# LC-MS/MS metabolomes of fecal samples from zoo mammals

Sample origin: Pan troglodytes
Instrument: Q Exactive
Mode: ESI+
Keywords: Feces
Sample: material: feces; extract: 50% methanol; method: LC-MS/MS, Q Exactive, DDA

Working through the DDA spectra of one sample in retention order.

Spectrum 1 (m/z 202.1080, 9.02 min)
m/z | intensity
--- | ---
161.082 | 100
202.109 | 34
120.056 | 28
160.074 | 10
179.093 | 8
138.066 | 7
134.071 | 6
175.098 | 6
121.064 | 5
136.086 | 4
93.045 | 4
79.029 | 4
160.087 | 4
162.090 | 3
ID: The ion is C10H12N5+. Estimated probability 0.99.

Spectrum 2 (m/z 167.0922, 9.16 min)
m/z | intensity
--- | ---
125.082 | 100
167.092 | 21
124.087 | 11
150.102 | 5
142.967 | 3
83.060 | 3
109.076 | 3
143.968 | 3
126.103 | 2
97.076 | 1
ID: Likely formula C7H10N4O ([M+H]+, ion C7H11N4O+). Likely class: Organonitrogen compounds. Estimated probability 0.94.
Candidates for C7H10N4O [M+H]+, with the chance of each: CC(=O)Nc1nc(C)nc(C)n1 (in silico) (0.06) | CC(=O)Nc1nnc(C)c(C)n1 (in silico) (0.05) | N-[6-(methylamino)pyrimidin-4-yl]acetamide, CNc1cc(NC(C)=O)ncn1 (0.04) | something else (0.85)

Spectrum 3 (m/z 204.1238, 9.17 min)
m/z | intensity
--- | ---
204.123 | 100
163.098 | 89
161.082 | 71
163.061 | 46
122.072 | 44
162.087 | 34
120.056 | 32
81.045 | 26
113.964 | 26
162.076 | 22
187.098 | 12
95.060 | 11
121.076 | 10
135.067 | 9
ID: The ion is C10H14N5+. Estimated probability 0.98.

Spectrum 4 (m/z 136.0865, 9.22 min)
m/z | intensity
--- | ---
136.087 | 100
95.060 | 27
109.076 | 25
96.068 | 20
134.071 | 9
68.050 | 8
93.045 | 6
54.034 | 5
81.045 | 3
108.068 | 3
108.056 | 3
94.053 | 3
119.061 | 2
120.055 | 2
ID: The ion is C7H10N3+. Estimated probability 1.00.

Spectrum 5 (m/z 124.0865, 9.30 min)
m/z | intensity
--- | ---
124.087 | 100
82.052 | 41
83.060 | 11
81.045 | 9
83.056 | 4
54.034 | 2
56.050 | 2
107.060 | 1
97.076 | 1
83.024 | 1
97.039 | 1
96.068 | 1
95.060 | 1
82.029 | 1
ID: The ion is C6H10N3+. Estimated probability 1.00.

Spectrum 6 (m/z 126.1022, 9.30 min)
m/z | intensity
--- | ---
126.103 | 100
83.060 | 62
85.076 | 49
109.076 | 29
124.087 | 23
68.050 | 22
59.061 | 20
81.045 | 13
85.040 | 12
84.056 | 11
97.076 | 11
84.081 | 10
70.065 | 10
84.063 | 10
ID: The ion is C6H12N3+. Estimated probability 1.00.

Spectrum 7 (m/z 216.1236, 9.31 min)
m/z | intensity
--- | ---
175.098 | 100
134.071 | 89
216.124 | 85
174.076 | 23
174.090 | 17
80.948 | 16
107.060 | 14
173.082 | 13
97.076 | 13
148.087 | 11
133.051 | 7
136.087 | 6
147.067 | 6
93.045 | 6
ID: The ion is C11H14N5+. Estimated probability 0.95.

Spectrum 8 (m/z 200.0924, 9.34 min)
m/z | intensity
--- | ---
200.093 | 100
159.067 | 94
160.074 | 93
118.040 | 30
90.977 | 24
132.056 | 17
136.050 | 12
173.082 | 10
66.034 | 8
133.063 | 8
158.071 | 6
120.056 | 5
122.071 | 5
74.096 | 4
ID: The ion is C10H10N5+. Estimated probability 0.95.

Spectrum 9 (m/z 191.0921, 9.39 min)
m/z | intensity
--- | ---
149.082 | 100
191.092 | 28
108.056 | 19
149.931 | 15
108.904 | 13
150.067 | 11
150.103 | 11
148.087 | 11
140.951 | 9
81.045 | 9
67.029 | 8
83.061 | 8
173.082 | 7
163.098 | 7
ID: The ion is C9H11N4O+. Estimated probability 0.99.

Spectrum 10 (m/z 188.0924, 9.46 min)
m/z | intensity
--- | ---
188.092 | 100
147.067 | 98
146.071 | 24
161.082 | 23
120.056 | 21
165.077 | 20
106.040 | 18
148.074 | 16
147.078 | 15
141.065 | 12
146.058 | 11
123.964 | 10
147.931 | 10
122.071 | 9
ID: The ion is C9H10N5+. Estimated probability 0.99.

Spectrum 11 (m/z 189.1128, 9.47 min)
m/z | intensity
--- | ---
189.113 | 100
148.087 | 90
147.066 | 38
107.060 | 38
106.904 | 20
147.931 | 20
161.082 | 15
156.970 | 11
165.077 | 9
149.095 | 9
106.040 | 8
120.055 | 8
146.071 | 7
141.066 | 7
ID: The ion is C10H13N4+. Estimated probability 0.91.

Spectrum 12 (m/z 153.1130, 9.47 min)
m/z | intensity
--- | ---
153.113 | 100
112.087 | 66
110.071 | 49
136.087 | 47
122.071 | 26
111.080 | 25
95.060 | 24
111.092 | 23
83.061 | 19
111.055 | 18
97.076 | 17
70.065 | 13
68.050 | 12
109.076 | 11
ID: The ion is C7H13N4+. Estimated probability 0.98.

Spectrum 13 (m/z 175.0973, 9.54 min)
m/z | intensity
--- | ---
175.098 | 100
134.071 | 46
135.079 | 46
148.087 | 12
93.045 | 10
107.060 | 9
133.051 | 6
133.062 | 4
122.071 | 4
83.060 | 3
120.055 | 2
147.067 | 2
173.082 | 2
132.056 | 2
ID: The ion is C9H11N4+. Estimated probability 0.97.

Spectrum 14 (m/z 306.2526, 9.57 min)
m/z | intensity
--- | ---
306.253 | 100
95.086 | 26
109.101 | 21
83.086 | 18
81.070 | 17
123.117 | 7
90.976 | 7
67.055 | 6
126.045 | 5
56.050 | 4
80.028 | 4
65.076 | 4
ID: The ion is C18H32N3O+. Estimated probability 0.99.

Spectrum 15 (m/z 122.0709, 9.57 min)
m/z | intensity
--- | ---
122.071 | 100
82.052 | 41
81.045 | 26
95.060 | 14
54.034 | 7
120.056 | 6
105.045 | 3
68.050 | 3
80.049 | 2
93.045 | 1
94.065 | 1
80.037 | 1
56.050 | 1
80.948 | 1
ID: The ion is C6H8N3+. Estimated probability 1.00.

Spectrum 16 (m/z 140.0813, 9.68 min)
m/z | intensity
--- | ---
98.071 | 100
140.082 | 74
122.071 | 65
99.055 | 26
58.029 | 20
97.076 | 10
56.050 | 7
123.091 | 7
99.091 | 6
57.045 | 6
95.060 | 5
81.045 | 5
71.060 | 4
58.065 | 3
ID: The ion is C6H10N3O+. Estimated probability 0.99.

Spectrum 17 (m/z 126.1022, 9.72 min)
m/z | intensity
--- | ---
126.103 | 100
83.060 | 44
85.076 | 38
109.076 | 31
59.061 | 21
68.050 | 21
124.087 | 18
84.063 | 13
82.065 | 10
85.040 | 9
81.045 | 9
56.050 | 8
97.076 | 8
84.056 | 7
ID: The ion is C6H12N3+. Estimated probability 1.00.

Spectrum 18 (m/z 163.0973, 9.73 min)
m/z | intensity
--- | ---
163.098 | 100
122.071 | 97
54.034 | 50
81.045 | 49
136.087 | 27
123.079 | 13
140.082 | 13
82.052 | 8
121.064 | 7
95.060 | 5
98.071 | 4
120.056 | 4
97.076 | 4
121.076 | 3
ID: The ion is C8H11N4+. Estimated probability 1.00.

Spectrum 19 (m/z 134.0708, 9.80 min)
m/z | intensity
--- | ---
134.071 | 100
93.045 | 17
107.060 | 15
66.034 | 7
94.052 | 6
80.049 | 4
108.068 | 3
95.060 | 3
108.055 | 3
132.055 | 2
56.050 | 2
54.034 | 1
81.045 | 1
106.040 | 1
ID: The ion is C7H8N3+. Estimated probability 1.00.

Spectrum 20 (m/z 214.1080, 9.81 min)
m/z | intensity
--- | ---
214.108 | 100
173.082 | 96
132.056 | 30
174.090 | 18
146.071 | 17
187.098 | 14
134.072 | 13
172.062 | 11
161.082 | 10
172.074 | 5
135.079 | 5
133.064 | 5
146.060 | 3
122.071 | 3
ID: The ion is C11H12N5+. Estimated probability 1.00.

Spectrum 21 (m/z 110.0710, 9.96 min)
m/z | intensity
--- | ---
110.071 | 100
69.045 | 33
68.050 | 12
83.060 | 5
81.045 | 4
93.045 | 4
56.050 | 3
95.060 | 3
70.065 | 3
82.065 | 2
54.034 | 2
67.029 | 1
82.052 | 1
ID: The ion is C5H8N3+. Estimated probability 1.00.

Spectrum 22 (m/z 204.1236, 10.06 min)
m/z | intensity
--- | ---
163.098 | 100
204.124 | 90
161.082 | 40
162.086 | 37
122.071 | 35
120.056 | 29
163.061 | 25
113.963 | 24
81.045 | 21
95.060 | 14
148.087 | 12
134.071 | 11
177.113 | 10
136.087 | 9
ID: The ion is C10H14N5+. Estimated probability 0.98.

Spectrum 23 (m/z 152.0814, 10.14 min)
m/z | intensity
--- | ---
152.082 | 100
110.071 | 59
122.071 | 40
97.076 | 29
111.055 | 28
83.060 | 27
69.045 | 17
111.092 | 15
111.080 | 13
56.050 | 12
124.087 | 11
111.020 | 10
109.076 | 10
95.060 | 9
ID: The ion is C7H10N3O+. Estimated probability 0.94.

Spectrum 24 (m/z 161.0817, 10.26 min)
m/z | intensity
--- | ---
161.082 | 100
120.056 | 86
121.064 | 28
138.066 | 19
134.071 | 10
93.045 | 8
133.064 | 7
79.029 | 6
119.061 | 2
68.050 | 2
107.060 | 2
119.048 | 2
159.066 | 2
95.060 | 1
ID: The ion is C8H9N4+. Estimated probability 1.00.

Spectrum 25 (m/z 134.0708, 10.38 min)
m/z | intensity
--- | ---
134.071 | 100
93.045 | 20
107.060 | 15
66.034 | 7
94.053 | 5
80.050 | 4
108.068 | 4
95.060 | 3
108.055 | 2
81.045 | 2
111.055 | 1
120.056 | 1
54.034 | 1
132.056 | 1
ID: The ion is C7H8N3+. Estimated probability 1.00.

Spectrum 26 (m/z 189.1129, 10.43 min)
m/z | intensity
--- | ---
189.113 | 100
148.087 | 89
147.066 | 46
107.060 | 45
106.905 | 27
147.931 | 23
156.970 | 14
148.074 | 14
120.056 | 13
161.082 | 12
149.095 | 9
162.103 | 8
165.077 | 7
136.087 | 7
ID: The ion is C10H13N4+. Estimated probability 0.91.

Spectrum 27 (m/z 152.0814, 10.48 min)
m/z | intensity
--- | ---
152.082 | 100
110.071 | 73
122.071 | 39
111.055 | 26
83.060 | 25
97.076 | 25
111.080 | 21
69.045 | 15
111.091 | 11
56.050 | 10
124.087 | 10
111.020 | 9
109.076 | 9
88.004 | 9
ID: The ion is C7H10N3O+. Estimated probability 0.94.

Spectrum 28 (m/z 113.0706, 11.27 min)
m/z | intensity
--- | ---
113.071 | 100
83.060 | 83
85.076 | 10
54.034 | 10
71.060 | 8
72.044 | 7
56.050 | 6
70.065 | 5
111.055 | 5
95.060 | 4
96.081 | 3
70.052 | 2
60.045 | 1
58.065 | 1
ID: The ion is C5H9N2O+. Estimated probability 1.00.

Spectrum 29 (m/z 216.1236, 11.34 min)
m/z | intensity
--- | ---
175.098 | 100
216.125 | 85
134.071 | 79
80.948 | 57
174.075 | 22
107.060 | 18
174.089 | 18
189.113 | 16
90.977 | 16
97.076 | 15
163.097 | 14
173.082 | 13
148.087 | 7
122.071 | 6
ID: The ion is C11H14N5+. Estimated probability 0.95.

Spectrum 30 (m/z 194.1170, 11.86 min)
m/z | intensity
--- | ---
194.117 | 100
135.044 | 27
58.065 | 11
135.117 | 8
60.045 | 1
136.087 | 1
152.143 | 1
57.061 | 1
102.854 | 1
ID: The ion is C11H16NO2+. Estimated probability 1.00.
Candidates for C11H16NO2 [M]+, with the chance of each: (4-carboxyphenyl)methyl-trimethylazanium, C[N+](C)(C)Cc1ccc(C(=O)O)cc1 (0.30) | something else (0.70)

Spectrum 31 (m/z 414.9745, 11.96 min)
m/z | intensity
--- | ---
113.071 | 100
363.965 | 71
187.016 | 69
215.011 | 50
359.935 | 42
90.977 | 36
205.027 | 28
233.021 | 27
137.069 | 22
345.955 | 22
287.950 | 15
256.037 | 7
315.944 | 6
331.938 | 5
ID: Unassigned.

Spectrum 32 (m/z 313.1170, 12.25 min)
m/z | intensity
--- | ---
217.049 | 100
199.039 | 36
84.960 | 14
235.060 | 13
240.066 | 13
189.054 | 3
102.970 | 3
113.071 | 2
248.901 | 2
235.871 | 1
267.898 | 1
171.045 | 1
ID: Level 4: C17H16N2O4 | [M+H]+.
